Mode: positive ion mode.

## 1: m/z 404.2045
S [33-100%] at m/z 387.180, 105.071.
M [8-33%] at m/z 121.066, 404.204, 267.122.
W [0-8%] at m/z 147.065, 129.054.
C22H30NO6+; most likely C22H26O6 as [M+NH4]+. No structure assigned. (p = 0.99). RT = 31 s.
Possible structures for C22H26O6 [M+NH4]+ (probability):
- Cc1ccc(C2OC3COC(c4ccc(C)cc4)OC3C(C(O)CO)O2)cc1: 0.47
- Cc1cccc(C2OC3COC(c4cccc(C)c4)OC3C(C(O)CO)O2)c1: 0.06
- Cc1ccccc1C1OC2COC(c3ccccc3C)OC2C(C(O)CO)O1: 0.05
- Cc1ccc(C2OCC(C3OC(c4ccc(C)cc4)OC3C(O)CO)O2)cc1: 0.04
- something else: 0.38
Annotated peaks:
- 404.204 = C22H30NO6+ (precursor)
- 387.180 = C22H27O6+ loss of NH3
- 267.122 = C14H19O5+
- 147.065 = C6H11O4+
- 129.054 = C6H9O3+
- 121.066 = C8H9O+
- 105.071 = C8H9+

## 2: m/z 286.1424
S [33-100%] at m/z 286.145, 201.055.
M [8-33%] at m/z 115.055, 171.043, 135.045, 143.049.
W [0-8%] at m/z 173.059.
Piperine, C17H19NO3, [M+H]+, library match (level 2). SMILES O=C(C=CC=Cc1ccc2c(c1)OCO2)N1CCCCC1. Class: Alkaloids and derivatives. RT = 38 s.
Annotated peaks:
- 286.145 = C17H20NO3+ (precursor)
- 201.055 = C12H9O3+ from *C(=O)C=CC=Cc1ccc2c(c1)OCO2
- 173.059 = C11H9O2+ from *C=CC=Cc1ccc2c(c1)OCO2
- 143.049 = C10H7O+
- 135.045 = C8H7O2+
- 115.055 = C9H7+

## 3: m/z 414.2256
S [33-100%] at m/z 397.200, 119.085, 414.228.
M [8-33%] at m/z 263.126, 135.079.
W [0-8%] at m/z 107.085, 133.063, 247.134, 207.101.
The ion is C24H32NO5+. (p = 0.99). RT = 60 s.
Annotated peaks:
- 414.228 = C24H32NO5+ (precursor)
- 397.200 = C24H29O5+ loss of NH3
- 263.126 = C15H19O4+
- 247.134 = C15H19O3+
- 207.101 = C12H15O3+
- 119.085 = C9H11+
- 107.085 = C8H11+

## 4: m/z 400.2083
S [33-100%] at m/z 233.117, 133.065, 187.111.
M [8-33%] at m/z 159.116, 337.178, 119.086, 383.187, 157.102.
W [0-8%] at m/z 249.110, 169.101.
C23H30NO5+; most likely C23H26O5 as [M+NH4]+. No structure assigned. (p = 0.92). RT = 69 s.
Annotated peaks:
- 383.187 = C23H27O5+ loss of NH3
- 233.117 = C14H17O3+
- 187.111 = C13H15O+
- 169.101 = C13H13+
- 159.116 = C12H15+
- 157.102 = C12H13+
- 133.065 = C9H9O+
- 119.086 = C9H11+

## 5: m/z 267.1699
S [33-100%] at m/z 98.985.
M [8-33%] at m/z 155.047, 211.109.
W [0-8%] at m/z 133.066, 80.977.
Tributyl phosphate, CCCCOP(=O)(OCCCC)OCCCC; C12H27O4P, [M+H]+. No standard was run. Likely class: Organic phosphoric acids and derivatives. (p = 0.92). RT = 74 s.
Possible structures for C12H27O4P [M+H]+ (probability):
- Tributyl phosphate, CCCCOP(=O)(OCCCC)OCCCC: 0.92
- something else: 0.08
Annotated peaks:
- 211.109 = C8H20O4P+ from *OP(=O)(OCCCC)OCCCC
- 155.047 = C4H12O4P+
- 98.985 = H4O4P+

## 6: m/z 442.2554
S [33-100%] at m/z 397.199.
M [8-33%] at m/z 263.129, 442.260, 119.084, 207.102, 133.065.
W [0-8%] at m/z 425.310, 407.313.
Unknown. RT = 77 s

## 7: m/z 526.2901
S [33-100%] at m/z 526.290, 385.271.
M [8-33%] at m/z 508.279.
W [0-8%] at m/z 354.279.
Lipid: LPE 22:6 (C27H44NO7P, [M+H]+). RT = 80 s

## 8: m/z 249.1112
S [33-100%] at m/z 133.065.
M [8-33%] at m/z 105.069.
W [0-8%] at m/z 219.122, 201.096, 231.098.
The ion is C14H17O4+. (p = 1.00). RT = 84 s.
Annotated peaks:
- 133.065 = C9H9O+
- 105.069 = C8H9+

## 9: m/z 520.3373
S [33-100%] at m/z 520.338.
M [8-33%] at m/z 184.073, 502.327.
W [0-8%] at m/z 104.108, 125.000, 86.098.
Level 3: LPC 18:2 | C26H50NO7P | [M+H]+. RT = 85 s.
Annotated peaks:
- 520.338 = C26H51NO7P+ (precursor)
- 502.327 = C26H49NO6P+ loss of H2O
- 184.073 = C5H15NO4P+
- 125.000 = C2H6O4P+
- 104.108 = C5H14NO+
- 86.098 = C5H12N+

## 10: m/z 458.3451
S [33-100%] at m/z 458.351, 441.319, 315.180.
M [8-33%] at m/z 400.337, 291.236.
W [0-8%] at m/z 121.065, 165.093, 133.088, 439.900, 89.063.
C25H48NO6+; most likely C25H44O6 as [M+NH4]+. No structure assigned. Likely class: Benzene and substituted derivatives. (p = 0.96). RT = 100 s.
Possible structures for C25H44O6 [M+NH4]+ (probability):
- CCCCCCC(C)(C)c1ccc(OCCOCCOCCOCCOCCO)cc1: 0.50
- CCCCCCCCCc1ccc(OCCOCCOCCOCCOCCO)cc1: 0.06
- CCC(C)CCC(CC)c1ccc(OCCOCCOCCOCCOCCO)cc1: 0.04
- CCCCCC(C)(CC)c1ccc(OCCOCCOCCOCCOCCO)cc1: 0.04
- something else: 0.36
Annotated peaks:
- 458.351 = C25H48NO6+ (precursor)
- 441.319 = C25H45O6+ loss of NH3
- 315.180 = C16H27O6+
- 121.065 = C8H9O+

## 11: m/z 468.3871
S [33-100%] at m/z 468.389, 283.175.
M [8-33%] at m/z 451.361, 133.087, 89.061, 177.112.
C24H54NO7+; most likely C24H50O7 as [M+NH4]+. No structure assigned. Likely class: Organooxygen compounds. (p = 0.98). RT = 105 s.
Possible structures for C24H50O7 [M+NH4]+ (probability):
- Hexaethylene glycol monododecyl ether, CCCCCCCCCCCCOCCOCCOCCOCCOCCOCCO: 0.45
- CCCCCCCCCCC(C)OCCOCCOCCOCCOCCOCCO (in silico): 0.04
- CCCCCCCC(CCCC)OCCOCCOCCOCCOCCOCCO: 0.03
- something else: 0.48
Annotated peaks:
- 468.389 = C24H54NO7+ (precursor)
- 451.361 = C24H51O7+ loss of NH3
- 283.175 = C12H27O7+

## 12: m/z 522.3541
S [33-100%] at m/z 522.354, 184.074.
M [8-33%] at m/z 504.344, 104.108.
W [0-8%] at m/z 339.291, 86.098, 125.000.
Level 3: LPC 18:1 | C26H52NO7P | [M+H]+. RT = 115 s.
Annotated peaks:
- 522.354 = C26H53NO7P+ (precursor)
- 504.344 = C26H51NO6P+ loss of H2O
- 339.291 = C21H39O3+
- 184.074 = C5H15NO4P+
- 125.000 = C2H6O4P+
- 104.108 = C5H14NO+

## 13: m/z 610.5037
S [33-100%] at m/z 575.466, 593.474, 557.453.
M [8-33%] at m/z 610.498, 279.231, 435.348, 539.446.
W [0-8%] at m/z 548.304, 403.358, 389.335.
C36H68NO6+; most likely C36H64O6 as [M+NH4]+. No structure assigned. (p = 0.98). RT = 122 s.
Annotated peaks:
- 610.498 = C36H68NO6+ (precursor)
- 575.466 = C36H63O5+ loss of H2O + NH3
- 557.453 = C36H61O4+ loss of 2 H2O + NH3
- 539.446 = C36H59O3+ loss of H9NO3
- 435.348 = C27H47O4+
- 403.358 = C27H47O2+
- 279.231 = C18H31O2+

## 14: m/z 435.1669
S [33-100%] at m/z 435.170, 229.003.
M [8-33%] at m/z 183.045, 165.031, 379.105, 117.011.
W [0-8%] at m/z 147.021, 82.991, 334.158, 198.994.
C19H33O7P2+; most likely C19H32O7P2 as [M+H]+. No structure assigned. Likely class: Benzene and substituted derivatives. (p = 0.94). RT = 122 s.
Possible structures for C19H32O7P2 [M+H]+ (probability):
- CC(C)(C)c1ccc(OP2OCC(CO)(COP(O)O)CO2)c(C(C)(C)C)c1 (in silico): 0.20
- something else: 0.80
Annotated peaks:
- 435.170 = C19H33O7P2+ (precursor)
- 379.105 = C15H25O7P2+ loss of C4H8
- 229.003 = C5H11O6P2+
- 183.045 = C12H7O2+
- 165.031 = C5H10O4P+
- 147.021 = C5H8O3P+

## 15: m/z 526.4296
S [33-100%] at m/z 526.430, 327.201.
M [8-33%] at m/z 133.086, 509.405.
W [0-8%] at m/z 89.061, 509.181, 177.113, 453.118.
C27H60NO8+; most likely C27H56O8 as [M+NH4]+. No structure assigned. Likely class: Organooxygen compounds. (p = 0.92). RT = 128 s.
Annotated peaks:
- 526.430 = C27H60NO8+ (precursor)
- 509.405 = C27H57O8+ loss of NH3
- 327.201 = C14H31O8+

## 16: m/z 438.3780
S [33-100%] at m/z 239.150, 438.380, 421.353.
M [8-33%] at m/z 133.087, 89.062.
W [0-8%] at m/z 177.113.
C23H52NO6+; most likely C23H48O6 as [M+NH4]+. No structure assigned. Likely class: Organooxygen compounds. (p = 0.98). RT = 132 s.
Possible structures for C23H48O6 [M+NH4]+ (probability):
- 2-[2-[2-[2-(2-tridecoxyethoxy)ethoxy]ethoxy]ethoxy]ethanol, CCCCCCCCCCCCCOCCOCCOCCOCCOCCO: 0.20
- CCCCCCCCCCCC(C)OCCOCCOCCOCCOCCO (in silico): 0.08
- CC(C)CC(C)CCCC(C)CCOCCOCCOCCOCCOCCO: 0.03
- something else: 0.69
Annotated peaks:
- 438.380 = C23H52NO6+ (precursor)
- 421.353 = C23H49O6+ loss of NH3
- 239.150 = C10H23O6+

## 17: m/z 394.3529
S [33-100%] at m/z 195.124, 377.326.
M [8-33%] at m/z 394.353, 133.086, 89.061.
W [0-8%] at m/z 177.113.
C21H48NO5+; most likely C21H44O5 as [M+NH4]+. No structure assigned. Likely class: Organooxygen compounds. (p = 0.95). RT = 135 s.
Possible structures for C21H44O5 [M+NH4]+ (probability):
- 2-[2-[2-(2-tridecoxyethoxy)ethoxy]ethoxy]ethanol, CCCCCCCCCCCCCOCCOCCOCCOCCO: 0.26
- 2-[2-[2-[2-(11-methyldodecoxy)ethoxy]ethoxy]ethoxy]ethanol, CC(C)CCCCCCCCCCOCCOCCOCCOCCO: 0.03
- something else: 0.71
Annotated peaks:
- 394.353 = C21H48NO5+ (precursor)
- 377.326 = C21H45O5+ loss of NH3
- 195.124 = C8H19O5+

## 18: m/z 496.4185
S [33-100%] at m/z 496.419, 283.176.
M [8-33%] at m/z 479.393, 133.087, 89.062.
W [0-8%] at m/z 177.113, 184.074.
C26H58NO7+; most likely C26H54O7 as [M+NH4]+. No structure assigned. Likely class: Organooxygen compounds. (p = 0.99). RT = 154 s.
Possible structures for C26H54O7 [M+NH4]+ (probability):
- 3,6,9,12,15,18-Hexaoxadotriacontan-1-ol, CCCCCCCCCCCCCCOCCOCCOCCOCCOCCOCCO: 0.30
- CCCCCCCCCCCCC(C)OCCOCCOCCOCCOCCOCCO (in silico): 0.07
- something else: 0.63
Annotated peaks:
- 496.419 = C26H58NO7+ (precursor)
- 479.393 = C26H55O7+ loss of NH3
- 283.176 = C12H27O7+

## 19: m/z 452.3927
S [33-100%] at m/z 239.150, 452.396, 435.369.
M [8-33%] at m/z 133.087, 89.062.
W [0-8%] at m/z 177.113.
C24H54NO6+; most likely C24H50O6 as [M+NH4]+. No structure assigned. Likely class: Organooxygen compounds. (p = 0.98). RT = 160 s.
Possible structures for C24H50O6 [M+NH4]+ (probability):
- CCCCCCCCCCCCCCOCCOCCOCCOCCOCCO: 0.43
- CCCCCCCCCCCCC(C)OCCOCCOCCOCCOCCO (in silico): 0.05
- something else: 0.52
Annotated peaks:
- 452.396 = C24H54NO6+ (precursor)
- 435.369 = C24H51O6+ loss of NH3
- 239.150 = C10H23O6+

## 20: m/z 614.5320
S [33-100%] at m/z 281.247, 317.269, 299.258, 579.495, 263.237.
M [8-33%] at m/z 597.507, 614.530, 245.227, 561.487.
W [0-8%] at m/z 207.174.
The ion is C36H72NO6+. (p = 0.95). RT = 180 s.
Annotated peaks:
- 614.530 = C36H72NO6+ (precursor)
- 597.507 = C36H69O6+ loss of NH3
- 561.487 = C36H65O4+ loss of 2 H2O + NH3
- 317.269 = C18H37O4+
- 299.258 = C18H35O3+
- 281.247 = C18H33O2+
- 263.237 = C18H31O+
- 245.227 = C18H29+
- 207.174 = C14H23O+

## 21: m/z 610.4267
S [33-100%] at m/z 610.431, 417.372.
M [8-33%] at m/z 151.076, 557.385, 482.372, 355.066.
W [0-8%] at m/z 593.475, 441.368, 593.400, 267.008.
C34H60NO8+; most likely C34H56O8 as [M+NH4]+. No structure assigned. Likely class: Prenol lipids. (p = 0.98). RT = 185 s.
Possible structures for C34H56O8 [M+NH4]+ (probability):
- Cc1c(OC2OC(C(=O)O)C(O)C(O)C2O)cc2c(c1C)OC(C)(CCCC(C)CCCC(C)CCCC(C)C)CC2 (in silico): 0.19
- something else: 0.81
Annotated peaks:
- 610.431 = C34H60NO8+ (precursor)
- 557.385 = C34H53O6+ loss of 2 H2O + NH3
- 482.372 = C24H52NO8+
- 417.372 = C28H49O2+
- 151.076 = C9H11O2+

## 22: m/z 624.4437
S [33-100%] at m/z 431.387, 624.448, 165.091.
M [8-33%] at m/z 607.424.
C35H62NO8+; most likely C35H58O8 as [M+NH4]+. No structure assigned. Likely class: Prenol lipids. (p = 1.00). RT = 193 s.
Possible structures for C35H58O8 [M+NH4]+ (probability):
- Cc1c(C)c2c(c(C)c1OC1OC(C(=O)O)C(O)C(O)C1O)CCC(C)(CCCC(C)CCCC(C)CCCC(C)C)O2 (in silico): 0.23
- something else: 0.77
Annotated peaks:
- 624.448 = C35H62NO8+ (precursor)
- 607.424 = C35H59O8+ loss of NH3
- 431.387 = C29H51O2+
- 165.091 = C10H13O2+

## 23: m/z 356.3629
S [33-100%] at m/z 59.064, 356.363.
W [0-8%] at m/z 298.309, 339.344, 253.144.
Unknown. RT = 227 s

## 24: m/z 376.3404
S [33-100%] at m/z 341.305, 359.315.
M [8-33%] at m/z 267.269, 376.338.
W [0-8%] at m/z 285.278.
C21H46NO4+; most likely C21H42O4 as [M+NH4]+. No structure assigned. Likely class: Glycerolipids. (p = 1.00). RT = 229 s.
Annotated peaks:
- 359.315 = C21H43O4+ loss of NH3
- 341.305 = C21H41O3+ loss of H2O + NH3
- 285.278 = C18H37O2+ loss of C3H9NO2
- 267.269 = C18H35O+

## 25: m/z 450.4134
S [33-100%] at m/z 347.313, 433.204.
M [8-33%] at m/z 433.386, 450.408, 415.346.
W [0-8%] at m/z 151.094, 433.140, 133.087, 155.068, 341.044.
No annotation. RT = 233 s

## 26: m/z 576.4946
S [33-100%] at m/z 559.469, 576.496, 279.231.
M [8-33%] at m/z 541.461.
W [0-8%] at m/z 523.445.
C36H66NO4+; most likely C36H62O4 as [M+NH4]+. No structure assigned. Likely class: Fatty Acyls. (p = 0.97). RT = 247 s.
Annotated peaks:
- 576.496 = C36H66NO4+ (precursor)
- 559.469 = C36H63O4+ loss of NH3
- 541.461 = C36H61O3+ loss of H2O + NH3
- 279.231 = C18H31O2+

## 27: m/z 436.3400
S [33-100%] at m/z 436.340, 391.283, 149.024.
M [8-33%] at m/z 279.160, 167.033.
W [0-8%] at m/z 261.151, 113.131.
C26H46NO4+; most likely C26H42O4 as [M+NH4]+. No structure assigned. Likely class: Benzene and substituted derivatives. (p = 0.94). RT = 251 s.
Annotated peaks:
- 436.340 = C26H46NO4+ (precursor)
- 391.283 = C24H39O4+ loss of C2H7N
- 279.160 = C16H23O4+
- 167.033 = C8H7O4+
- 149.024 = C8H5O3+

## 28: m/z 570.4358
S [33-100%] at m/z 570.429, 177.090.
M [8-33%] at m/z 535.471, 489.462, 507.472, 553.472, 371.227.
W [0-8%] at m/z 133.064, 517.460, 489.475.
No confident match or formula. RT = 252 s

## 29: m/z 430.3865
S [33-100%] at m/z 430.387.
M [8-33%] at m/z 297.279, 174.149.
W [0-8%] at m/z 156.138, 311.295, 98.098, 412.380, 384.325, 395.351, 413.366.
C25H52NO4+; most likely C25H51NO4 as [M+H]+. No structure assigned. Likely class: Fatty Acyls. (p = 0.98). RT = 265 s.
Possible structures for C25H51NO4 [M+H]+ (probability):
- CCCCCCCCCCCCCCCC(=O)OC(C)CN(CC(C)O)CC(C)O (in silico): 0.17
- something else: 0.83
Annotated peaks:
- 430.387 = C25H52NO4+ (precursor)
- 412.380 = C25H50NO3+ loss of H2O
- 395.351 = C25H47O3+ loss of H2O + NH3
- 311.295 = C20H39O2+
- 297.279 = C19H37O2+
- 174.149 = C9H20NO2+
- 156.138 = C9H18NO+

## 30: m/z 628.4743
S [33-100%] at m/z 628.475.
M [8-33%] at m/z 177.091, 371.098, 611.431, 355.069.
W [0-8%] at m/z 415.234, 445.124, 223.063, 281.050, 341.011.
No annotation. RT = 267 s

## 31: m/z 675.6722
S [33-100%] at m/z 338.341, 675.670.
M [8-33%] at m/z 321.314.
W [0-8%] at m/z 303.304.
The ion is C44H87N2O2+. Likely class: Fatty Acyls. (p = 0.98). RT = 275 s.
Annotated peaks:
- 675.670 = C44H87N2O2+ (precursor)
- 338.341 = C22H44NO+
- 321.314 = C22H41O+
- 303.304 = C22H39+

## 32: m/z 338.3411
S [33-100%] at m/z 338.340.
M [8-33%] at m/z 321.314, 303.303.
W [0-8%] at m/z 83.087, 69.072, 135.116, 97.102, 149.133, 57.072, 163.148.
The ion is C22H44NO+. Likely class: Fatty Acyls. (p = 1.00). RT = 276 s.
Annotated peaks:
- 338.340 = C22H44NO+ (precursor)
- 321.314 = C22H41O+ loss of NH3
- 303.303 = C22H39+ loss of H2O + NH3
- 163.148 = C12H19+
- 149.133 = C11H17+
- 135.116 = C10H15+
- 97.102 = C7H13+

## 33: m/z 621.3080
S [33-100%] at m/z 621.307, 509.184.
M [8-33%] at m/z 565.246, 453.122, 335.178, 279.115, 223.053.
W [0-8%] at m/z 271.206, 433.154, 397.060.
C33H51O7P2+; most likely C33H50O7P2 as [M+H]+. No structure assigned. Likely class: Benzene and substituted derivatives. (p = 0.95). RT = 287 s.
Possible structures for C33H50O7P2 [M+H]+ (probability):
- CC(C)(C)c1ccc(OP2OCC3(CO2)COP(=O)(Oc2ccc(C(C)(C)C)cc2C(C)(C)C)OC3)c(C(C)(C)C)c1: 0.30
- CC(C)(C)c1ccc(OP2(=O)OCC3(CO2)COP(=O)(c2ccc(C(C)(C)C)cc2C(C)(C)C)OC3)c(C(C)(C)C)c1 (in silico): 0.04
- something else: 0.66
Annotated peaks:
- 621.307 = C33H51O7P2+ (precursor)
- 565.246 = C29H43O7P2+ loss of C4H8
- 509.184 = C25H35O7P2+
- 453.122 = C21H27O7P2+
- 433.154 = C19H31O7P2+
- 397.060 = C17H19O7P2+
- 279.115 = C15H20O3P+
- 271.206 = C19H27O+
- 223.053 = C11H12O3P+

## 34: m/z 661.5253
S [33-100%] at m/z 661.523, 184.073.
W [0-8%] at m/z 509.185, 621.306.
Fragments are those of a sphingomyelin. Mass fits SM 31:1;O2, C36H73N2O6P, as [M+H]+. RT = 295 s.
Annotated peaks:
- 661.523 = C36H74N2O6P+ (precursor)
- 184.073 = C5H15NO4P+

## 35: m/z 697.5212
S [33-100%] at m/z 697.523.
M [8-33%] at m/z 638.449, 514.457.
[M+Na]+ of SM 32:1;O2, C37H75N2O6P. (p = 0.96). RT = 315 s.
Annotated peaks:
- 697.523 = C37H75N2NaO6P+ (precursor)
- 638.449 = C34H66NNaO6P+ loss of C3H9N

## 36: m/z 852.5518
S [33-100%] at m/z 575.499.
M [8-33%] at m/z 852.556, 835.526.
Fragments are those of a phosphatidylinositol. Mass fits PI 34:2, C43H79O13P, as [M+NH4]+. RT = 318 s

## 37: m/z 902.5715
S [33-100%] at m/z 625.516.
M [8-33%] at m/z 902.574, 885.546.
C47H85NO13P+; most likely C47H81O13P as [M+NH4]+. No structure assigned. Likely class: Glycerophospholipids. (p = 1.00). RT = 321 s.
Annotated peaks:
- 902.574 = C47H85NO13P+ (precursor)
- 885.546 = C47H82O13P+ loss of NH3

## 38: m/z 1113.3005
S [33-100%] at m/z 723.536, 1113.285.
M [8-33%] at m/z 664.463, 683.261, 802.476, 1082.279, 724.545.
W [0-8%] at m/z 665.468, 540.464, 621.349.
No confident match or formula. RT = 329 s

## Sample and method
Organism or sample type: Homo sapiens
Study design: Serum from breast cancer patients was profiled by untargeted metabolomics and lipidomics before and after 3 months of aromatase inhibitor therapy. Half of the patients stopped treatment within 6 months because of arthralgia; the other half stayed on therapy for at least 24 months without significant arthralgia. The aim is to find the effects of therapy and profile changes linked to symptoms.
Sample metadata: time: 3 months; material: serum; treatment: aromatase inhibitor therapy; clinical group: stopped therapy within 6 months due to arthralgia; method: positive mode
Project: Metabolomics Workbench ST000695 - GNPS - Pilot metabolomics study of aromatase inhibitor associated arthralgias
